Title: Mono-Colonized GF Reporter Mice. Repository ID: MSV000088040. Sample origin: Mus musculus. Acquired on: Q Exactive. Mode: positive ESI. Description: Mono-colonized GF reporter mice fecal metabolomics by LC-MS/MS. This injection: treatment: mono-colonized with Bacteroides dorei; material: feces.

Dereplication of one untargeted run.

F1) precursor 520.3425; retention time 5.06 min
large, over 25%: 184.0738 [C5H15NO4P+],104.1071 [C5H14NO+] | medium, 5 to 25%: 86.0965 [C5H12N+],125.0001 [C2H6O4P+],60.0812 [C3H10N+],185.0772 | small, up to 5%: 520.3404 [precursor],105.1105,97.0649,502.3296
Result: [M+H]+ of LPC 18:2, C26H50NO7P (rule-based lipid annotation). Double-bond position and branching are not determined.

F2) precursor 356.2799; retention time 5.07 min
large, over 25%: 109.1014 [C8H13+],321.2425 [C20H33O3+ (H2O + NH3 lost)],95.0856 [C7H11+],121.1014,123.1171 [C9H15+],90.9767,339.2534 [C20H35O4+ (NH3 lost)],301.1203,149.1327 [C11H17+],275.2372 [C19H31O+ (CH7NO3 lost)],322.2463,293.2472 [C19H33O2+ (CH5NO2 lost)],107.0857 [C8H11+],220.9346,123.0806,69.0702 [C5H9+],217.1954 | medium, 5 to 25%: 83.0857 [C6H11+],279.2321 [C18H31O2+ (C2H7NO2 lost)],135.1173 [C10H15+],257.2264 [C19H29+ (CH9NO4 lost)],133.1015 [C10H13+],175.0158,151.1486 [C11H19+],125.0965 [C8H13O+],109.0649 [C7H9O+],187.1487 [C14H19+ (C6H19NO4 lost)],137.0966,81.0701 [C6H9+],111.0806 [C7H11O+],303.2324 [C20H31O2+ (2 H2O + NH3 lost)],288.9221,177.1641 [C13H21+ (C7H17NO4 lost)],147.1172 [C11H15+],137.1329 [C10H17+],97.0649 [C6H9O+]
Result: C20H38NO4+; most likely C20H34O4 as [M+NH4]+. No structure assigned.

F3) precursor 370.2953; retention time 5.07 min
large, over 25%: 123.0807,109.1014 [C8H13+],121.1015,95.0857 [C7H11+],123.1171 [C9H15+],113.0600 [C6H9O2+],69.0702 [C5H9+],151.1483 [C11H19+],137.0966,97.0649 [C6H9O+],149.1326 [C11H17+],107.0857 [C8H11+],83.0857 [C6H11+] | medium, 5 to 25%: 317.2477 [C21H33O2+ (2 H2O + NH3 lost)],307.2271 [C19H31O3+ (C2H9NO lost)],135.1172 [C10H15+],99.0806 [C6H11O+],99.0443 [C5H7O2+],335.2586 [C21H35O3+ (H2O + NH3 lost)],111.0808 [C7H11O+],179.1434 [C12H19O+ (C9H21NO3 lost)],279.2320 [C18H31O2+ (C3H9NO2 lost)],119.0858 [C9H11+],155.1069 [C9H15O2+],93.0700 [C7H9+],125.0965 [C8H13O+],353.2686 [C21H37O4+ (NH3 lost)],307.2638 [C20H35O2+ (CH5NO2 lost)],133.1015 [C10H13+],151.1119 [C10H15O+],163.1482 [C12H19+],124.0842,81.0701 [C6H9+],111.1171 [C8H15+],109.0650 [C7H9O+],141.0914 [C8H13O2+]
Result: Composition C21H40NO4+; not identified further.

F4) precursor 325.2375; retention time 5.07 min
large, over 25%: 289.2164 [C19H29O2+ (2 H2O lost)],279.2320 [C18H31O2+ (CH2O2 lost)],113.0599 [C6H9O2+],109.1014 [C8H13+],261.2214 [C18H29O+ (CH2O2 + H2O lost)],307.2271 [C19H31O3+ (H2O lost)],151.1484 [C11H19+ (C8H14O4 lost)],137.0965,121.1015,69.0703 [C5H9+],95.0856 [C7H11+],123.1171 [C9H15+],177.1278 [C12H17O+ (C7H16O3 lost)],151.1121 [C10H15O+ (C9H18O3 lost)],101.0599 [C5H9O2+],123.0807,290.2197,97.0650 [C6H9O+],97.1013 [C7H13+],83.0857 [C6H11+],325.2370 [precursor] | medium, 5 to 25%: 107.0857 [C8H11+],99.0442 [C5H7O2+],155.1070 [C9H15O2+ (C10H18O2 lost)],149.1328 [C11H17+ (C8H16O4 lost)],135.1172 [C10H15+ (C9H18O4 lost)],111.0806 [C7H11O+],262.2253,139.1123 [C9H15O+ (C10H18O3 lost)],125.0966 [C8H13O+],81.0701 [C6H9+],111.1171 [C8H15+],109.0652 [C7H9O+],133.1019 [C10H13+ (C9H20O4 lost)],119.0861 [C9H11+],179.1438 [C12H19O+ (C7H14O3 lost)]
Result: Composition C19H33O4+; not identified further.

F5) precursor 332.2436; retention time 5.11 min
large, over 25%: 123.1171 [C9H15+],83.0857 [C6H11+],99.0442 [C5H7O2+],109.1014 [C8H13+],95.0857 [C7H11+],81.0701 [C6H9+],69.0702 [C5H9+],55.0548 [C4H7+],107.0857 [C8H11+],97.0650 [C6H9O+],121.1014 | medium, 5 to 25%: 119.0859 [C9H11+],115.0756 [C6H11O2+],85.0650 [C5H9O+],59.0496 [C3H7O+],163.1483 [C12H19+ (C5H15NO5 lost)],97.1014 [C7H13+],101.0599 [C5H9O2+],123.0808,73.0651 [C4H9O+],128.9539,111.0807 [C7H11O+],125.0964 [C8H13O+],67.0546 [C5H7+],99.0807 [C6H11O+],113.0598 [C6H9O2+],57.0704 [C4H9+],149.0598 [C9H9O2+ (C8H25NO3 lost)],57.0340 [C3H5O+],124.1206,137.0965,141.0916 [C8H13O2+ (C9H21NO3 lost)],135.1172 [C10H15+ (C7H19NO5 lost)],296.2300,149.1327 [C11H17+ (C6H17NO5 lost)],83.0494 [C5H7O+]
Result: C17H34NO5+; most likely C17H30O5 as [M+NH4]+. No structure assigned.

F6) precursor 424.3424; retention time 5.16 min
large, over 25%: 85.0286 [C4H5O2+],424.3427 [precursor] | medium, 5 to 25%: 60.0813 [C3H10N+],90.9767,123.0806,69.0702 [C5H9+],83.0857 [C6H11+],95.0857 [C7H11+],220.9349,109.1014 [C8H13+],121.1014,99.0442 [C5H7O2+],97.1013 [C7H13+] | small, up to 5%: 55.0547 [C4H7+],123.0418,86.0319,111.0807 [C7H11O+],137.0967,113.0599 [C6H9O2+],144.1024 [C7H14NO2+],81.0701 [C6H9+],123.1170,161.1327,101.0598,67.0546,107.0855,109.0650,105.0699,57.0704,288.9220,57.0340,133.1015,175.1484,99.0807,119.0859,179.1434
Result: Composition C25H46NO4+; not identified further.

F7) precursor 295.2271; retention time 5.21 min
large, over 25%: 149.1328 [C11H17+ (C7H14O3 lost)],109.1014 [C8H13+ (C10H18O3 lost)],295.2269 [precursor] | medium, 5 to 25%: 90.9767,95.0856 [C7H11+],69.0702 [C5H9+],107.0858 [C8H11+ (C10H20O3 lost)],137.0965,121.1014,123.1171 [C9H15+ (C9H16O3 lost)],277.2165 [C18H29O2+ (H2O lost)],158.9642,201.1644 [C15H21+ (C3H10O3 lost)],123.0807,150.1360,83.0857 [C6H11+],135.1171 [C10H15+ (C8H16O3 lost)],219.1748 [C15H23O+ (C3H8O2 lost)],97.0650 [C6H9O+ (C12H22O2 lost)],119.0858 [C9H11+ (C9H20O3 lost)],81.0701 [C6H9+],113.0599 [C6H9O2+ (C12H22O lost)],259.2058 [C18H27O+ (2 H2O lost)],125.0963 [C8H13O+ (C10H18O2 lost)],133.1016 [C10H13+ (C8H18O3 lost)],85.0649 [C5H9O+],155.1069 [C9H15O2+ (C9H16O lost)],235.2057 [C16H27O+ (C2H4O2 lost)],67.0546 [C5H7+] | small, up to 5%: 159.1167 [C12H15+ (C6H16O3 lost)],93.0701 [C7H9+],80.9481,97.1015 [C7H13+ (C11H18O3 lost)],139.1121 [C9H15O+ (C9H16O2 lost)],151.1123 [C10H15O+ (C8H16O2 lost)],161.1327 [C12H17+ (C6H14O3 lost)]
Result: Composition C18H31O3+; not identified further.

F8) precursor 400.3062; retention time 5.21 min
large, over 25%: 109.1014 [C8H13+],347.2579 [C22H35O3+ (2 H2O + NH3 lost)],97.0650 [C6H9O+],95.0857 [C7H11+],137.0966,123.0807,123.1171 [C9H15+],121.1016,111.0807 [C7H11O+],99.0442 [C5H7O2+],83.0857 [C6H11+],113.0599 [C6H9O2+],69.0702 [C5H9+],155.1068 [C9H15O2+],319.2629 [C21H35O2+ (CH7NO3 lost)],125.0964 [C8H13O+],151.1485 [C11H19+],101.0598 [C5H9O2+] | medium, 5 to 25%: 337.2735 [C21H37O3+ (CH5NO2 lost)],99.0807 [C6H11O+],107.0857 [C8H11+],149.1330 [C11H17+],365.2697 [C22H37O4+ (H2O + NH3 lost)],111.1171 [C8H15+],97.1013 [C7H13+],81.0701 [C6H9+],329.2472 [C22H33O2+ (H9NO3 lost)],109.0651 [C7H9O+],143.1070 [C8H15O2+],277.2530 [C19H33O+ (C3H9NO4 lost)],119.0859 [C9H11+],219.1746 [C15H23O+ (C7H19NO4 lost)],137.1331 [C10H17+],115.0756 [C6H11O2+],163.1483 [C12H19+],383.2801 [C22H39O5+ (NH3 lost)]
Result: Composition C22H42NO5+; not identified further.

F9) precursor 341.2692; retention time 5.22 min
large, over 25%: 109.1014 [C8H13+],123.0808,95.0857 [C7H11+],123.1171 [C9H15+],90.9768,69.0702 [C5H9+],83.0857 [C6H11+],149.1327 [C11H17+ (C9H20O4 lost)],151.1484 [C11H19+ (C9H18O4 lost)],137.1329 [C10H17+],121.1015,135.1173 [C10H15+] | medium, 5 to 25%: 111.0806 [C7H11O+],80.9481,163.1485 [C12H19+ (C8H18O4 lost)],107.0857 [C8H11+],305.2481 [C20H33O2+ (2 H2O lost)],81.0701 [C6H9+],113.0598 [C6H9O2+],133.1017 [C10H13+],125.0964 [C8H13O+],85.0650 [C5H9O+],137.0964,97.0649 [C6H9O+],147.1173 [C11H15+ (C9H22O4 lost)],119.0858 [C9H11+],97.1013 [C7H13+],99.0806 [C6H11O+],67.0546 [C5H7+],124.0841,111.1171 [C8H15+],127.1121 [C8H15O+],101.0599 [C5H9O2+],323.2590 [C20H35O3+ (H2O lost)],189.1639,295.2642
Result: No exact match. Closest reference: FA 18:1;O2 ([M+H-H2O]+ 297.2424), shifted by +44.0262 (+C2H4O). That gives C20H37O4+. The link is tentative.

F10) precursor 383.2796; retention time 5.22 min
large, over 25%: 109.1014 [C8H13+],95.0856 [C7H11+],137.0966,69.0702 [C5H9+],121.1015,123.1171 [C9H15+],347.2586 [C22H35O3+ (2 H2O lost)],97.0649 [C6H9O+],83.0856 [C6H11+],155.1070 [C9H15O2+],123.0808,319.2632 [C21H35O2+ (CH2O2 + H2O lost)] | medium, 5 to 25%: 329.2477 [C22H33O2+ (3 H2O lost)],111.0807 [C7H11O+],81.0701 [C6H9+],135.1174 [C10H15+],149.1328 [C11H17+],107.0858 [C8H11+],277.2527 [C19H33O+ (C3H6O4 lost)],151.1483 [C11H19+],113.0599 [C6H9O2+],111.1170 [C8H15+],125.0965 [C8H13O+],97.1013 [C7H13+],151.1120 [C10H15O+],193.1595 [C13H21O+ (C9H18O4 lost)],111.0443 [C6H7O2+],219.1748 [C15H23O+ (C7H16O4 lost)],99.0442 [C5H7O2+],133.1017 [C10H13+],365.2685 [C22H37O4+ (H2O lost)],337.2734 [C21H37O3+ (CH2O2 lost)],177.1274 [C12H17O+],349.2376 [C21H33O4+ (CH6O lost)],55.0547 [C4H7+],179.1434 [C12H19O+]
Result: Composition C22H39O5+; not identified further.

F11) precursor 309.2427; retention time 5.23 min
large, over 25%: 69.0703 [C5H9+],109.1014 [C8H13+],83.0858 [C6H11+],97.1013 [C7H13+],95.0856 [C7H11+],121.1014,137.0966,123.1172 [C9H15+ (C10H18O3 lost)],111.1170 [C8H15+ (C11H18O3 lost)],155.1070 [C9H15O2+ (C10H18O lost)] | medium, 5 to 25%: 57.0704 [C4H9+],123.0807,111.0807 [C7H11O+ (C12H22O2 lost)],107.0857 [C8H11+],113.0601 [C6H9O2+ (C13H24O lost)],71.0859 [C5H11+],81.0701 [C6H9+],149.1330 [C11H17+ (C8H16O3 lost)],55.0548 [C4H7+],119.0861 [C9H11+ (C10H22O3 lost)],175.1489 [C13H19+ (C6H14O3 lost)],161.1330 [C12H17+ (C7H16O3 lost)],97.0651 [C6H9O+],135.1174 [C10H15+ (C9H18O3 lost)],179.1438 [C12H19O+ (C7H14O2 lost)],93.0702 [C7H9+],90.9768,193.1600 [C13H21O+ (C6H12O2 lost)],133.1019 [C10H13+ (C9H20O3 lost)],99.0444 [C5H7O2+],139.1124 [C9H15O+ (C10H18O2 lost)],151.1127 [C10H15O+ (C9H18O2 lost)],151.1485 [C11H19+ (C8H14O3 lost)],263.2374 [C18H31O+ (CH2O2 lost)],245.2269 [C18H29+ (CH2O2 + H2O lost)],99.0807 [C6H11O+]
Result: Composition C19H33O3+; not identified further.

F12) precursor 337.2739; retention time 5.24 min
large, over 25%: 109.1014 [C8H13+],95.0856 [C7H11+],123.1171 [C9H15+],123.0808,121.1016,149.1328 [C11H17+ (C10H20O3 lost)],107.0856 [C8H11+],137.0967,69.0703 [C5H9+] | medium, 5 to 25%: 125.0965 [C8H13O+],83.0857 [C6H11+],135.1172 [C10H15+],151.1486 [C11H19+ (C10H18O3 lost)],81.0701 [C6H9+],119.0857 [C9H11+],155.1070 [C9H15O2+ (C12H22O lost)],80.9480,137.1330 [C10H17+],191.1801 [C14H23+ (C7H14O3 lost)],97.1014 [C7H13+],321.2432 [C20H33O3+ (CH4 lost)],97.0650 [C6H9O+],110.1048,337.2721 [precursor],111.0808 [C7H11O+],133.1015 [C10H13+],319.2637 [C21H35O2+ (H2O lost)],111.1172 [C8H15+],99.0442 [C5H7O2+],85.0650 [C5H9O+],113.0599 [C6H9O2+],67.0547 [C5H7+],93.0699 [C7H9+],163.1483 [C12H19+ (C9H18O3 lost)],99.0806 [C6H11O+],141.0916 [C8H13O2+ (C13H24O lost)]
Result: Composition C21H37O3+; not identified further.

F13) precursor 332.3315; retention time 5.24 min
large, over 25%: 119.0859 [C9H11+],332.3317 [precursor] | medium, 5 to 25%: 212.2378 [C14H30N+ (C9H12 lost)],123.1172 [C9H15+],99.0441,120.0893,83.0857 [C6H11+],58.0657 [C3H8N+],97.0650,109.1015 [C8H13+],95.0857 [C7H11+] | small, up to 5%: 69.0702 [C5H9+],101.0599,128.9539,115.0758,81.0701 [C6H9+],157.0862,123.0806,91.0544,213.2412,55.0548,59.0496,117.0701,111.0807,121.1016,107.0855
Result: Composition C23H42N+; not identified further.

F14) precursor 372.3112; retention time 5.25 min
large, over 25%: 109.1014 [C8H13+],95.0856 [C7H11+],121.1015,151.1485 [C11H19+],123.1171 [C9H15+],69.0702 [C5H9+],123.0808,90.9768,149.1328 [C11H17+],107.0856 [C8H11+],319.2634 [C21H35O2+ (2 H2O + NH3 lost)],83.0857 [C6H11+],327.2536 [C19H35O4+ (C2H7N lost)],97.1014 [C7H13+],99.0806 [C6H11O+],113.0599 [C6H9O2+] | medium, 5 to 25%: 101.0600 [C5H9O2+],125.0964 [C8H13O+],97.0651 [C6H9O+],81.0701 [C6H9+],337.2742 [C21H37O3+ (H2O + NH3 lost)],309.2781 [C20H37O2+ (CH5NO2 lost)],155.1069 [C9H15O2+],111.0806 [C7H11O+],135.1173 [C10H15+],161.1327 [C12H17+],127.1122 [C8H15O+],137.0965,99.0442 [C5H7O2+],179.1435 [C12H19O+ (C9H23NO3 lost)],111.1171 [C8H15+],93.0700 [C7H9+],85.0650 [C5H9O+],133.1017 [C10H13+],137.1331 [C10H17+],215.1643 [C12H23O3+ (C9H19NO lost)]
Result: C21H42NO4+; most likely C21H38O4 as [M+NH4]+. No structure assigned.

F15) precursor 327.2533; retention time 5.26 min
large, over 25%: 69.0703 [C5H9+],97.1014 [C7H13+],155.1070 [C9H15O2+ (C10H20O2 lost)],83.0857 [C6H11+],109.1014 [C8H13+],95.0857 [C7H11+],111.1171 [C8H15+],263.2373 [C18H31O+ (CH2O2 + H2O lost)],137.0965,121.1015 | medium, 5 to 25%: 57.0705 [C4H9+],113.0599 [C6H9O2+],179.1434 [C12H19O+ (C7H16O3 lost)],123.1172 [C9H15+],81.0701 [C6H9+],111.0807 [C7H11O+],245.2265 [C18H29+ (CH6O4 lost)],55.0548,71.0859 [C5H11+],107.0858 [C8H11+],123.0808,137.1331 [C10H17+ (C9H18O4 lost)],97.0649 [C6H9O+],264.2403,197.1540 [C12H21O2+ (C7H14O2 lost)],135.1173 [C10H15+ (C9H20O4 lost)],161.1326 [C12H17+ (C7H18O4 lost)],175.1487 [C13H19+ (C6H16O4 lost)],151.1486 [C11H19+ (C8H16O4 lost)],163.1485 [C12H19+ (C7H16O4 lost)],125.0964 [C8H13O+],115.0757 [C6H11O2+],165.1279 [C11H17O+ (C8H18O3 lost)],291.2318 [C19H31O2+ (2 H2O lost)],151.1122 [C10H15O+ (C9H20O3 lost)],149.1329 [C11H17+ (C8H18O4 lost)]
Result: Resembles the [M+H]+ spectrum of FA 18:2 (m/z 281.2475); the precursor differs by +CH2O2. That gives C19H34O4 ([M+H]+). The link is tentative. Co-elutes with F14, which gives this ion as a fragment: possibly formed in the source.

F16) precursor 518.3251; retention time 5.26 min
large, over 25%: 104.1072 [C5H14NO+] | medium, 5 to 25%: 459.2486 [C21H41NaO7P+ (C3H9N lost)],97.0649,86.0966 [C5H12N+],123.0808,146.9822 [C2H5NaO4P+],99.0443,109.1015 [C8H13+],95.0856 [C7H11+],313.2734 [C19H37O3+],69.0703 [C5H9+],81.0701 [C6H9+],121.1017,113.0600,83.0857 [C6H11+],460.2514 | small, up to 5%: 111.0808,184.0739,137.0967,109.0651,93.0701 [C7H9+],101.0597,123.1172 [C9H15+],105.1105,107.0858 [C8H11+],99.0805,71.0859 [C5H11+],57.0704 [C4H9+],55.0548,97.1011 [C7H13+],139.0758,518.3242 [precursor],95.0492,83.0494,141.0914,59.0496
Result: Tentative: LPC 16:0 (C24H50NO7P, [M+Na]+).

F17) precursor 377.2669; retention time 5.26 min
large, over 25%: 377.2668 [precursor],319.2245 [C18H32NaO3+ (C3H6O lost)] | medium, 5 to 25%: 123.0807,123.1171 [C9H15+],109.1015 [C8H13+],97.0650 [C6H9O+],83.0858 [C6H11+],99.0442 [C5H7O2+],73.0651 [C4H9O+],107.0857 [C8H11+],91.8892,95.0858 [C7H11+],55.0548 [C4H7+],141.0916 [C8H13O2+],137.0966,106.9507,69.0703 [C5H9+],101.0598 [C5H9O2+],85.0650 [C5H9O+],97.1014 [C7H13+],121.1014,57.0705 [C4H9+],93.0701 [C7H9+],320.2273,151.1483 [C11H19+],99.0806 [C6H11O+],305.2081 [C17H30NaO3+ (C4H8O lost)],123.0417 [C5H8NaO2+],115.0757 [C6H11O2+],59.0497 [C3H7O+],119.0859 [C9H11+],90.9767,133.1015 [C10H13+] | small, up to 5%: 135.1176 [C10H15+],79.0545 [C6H7+],352.3279
Result: C21H38NaO4+; most likely C21H38O4 as [M+Na]+. No structure assigned.

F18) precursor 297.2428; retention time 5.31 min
large, over 25%: 109.1014 [C8H13+ (C10H20O3 lost)],279.2321 [C18H31O2+ (H2O lost)],149.1328 [C11H17+ (C7H16O3 lost)],95.0856 [C7H11+],137.0965,69.0702 [C5H9+],123.1171 [C9H15+ (C9H18O3 lost)] | medium, 5 to 25%: 121.1014,81.0701 [C6H9+],107.0857 [C8H11+ (C10H22O3 lost)],83.0857 [C6H11+],261.2214 [C18H29O+ (2 H2O lost)],139.1122 [C9H15O+ (C9H18O2 lost)],280.2354,135.1171 [C10H15+ (C8H18O3 lost)],203.1798 [C15H23+ (C3H10O3 lost)],137.1329 [C10H17+ (C8H16O3 lost)],233.2265 [C17H29+ (CH2O2 + H2O lost)],111.1170 [C8H15+ (C10H18O3 lost)],111.0806 [C7H11O+ (C11H22O2 lost)],297.2428 [precursor],243.2109 [C18H27+ (3 H2O lost)],67.0546 [C5H7+],110.1048,151.1483 [C11H19+ (C7H14O3 lost)],97.1014 [C7H13+],151.1120 [C10H15O+ (C8H18O2 lost)],173.1329,125.0964 [C8H13O+ (C10H20O2 lost)],133.1016 [C10H13+ (C8H20O3 lost)],119.0858 [C9H11+ (C9H22O3 lost)],155.1068 [C9H15O2+ (C9H18O lost)],163.1483 [C12H19+ (C6H14O3 lost)],221.1902 [C15H25O+ (C3H8O2 lost)],150.1360,123.0806
Result: Composition C18H33O3+; not identified further.
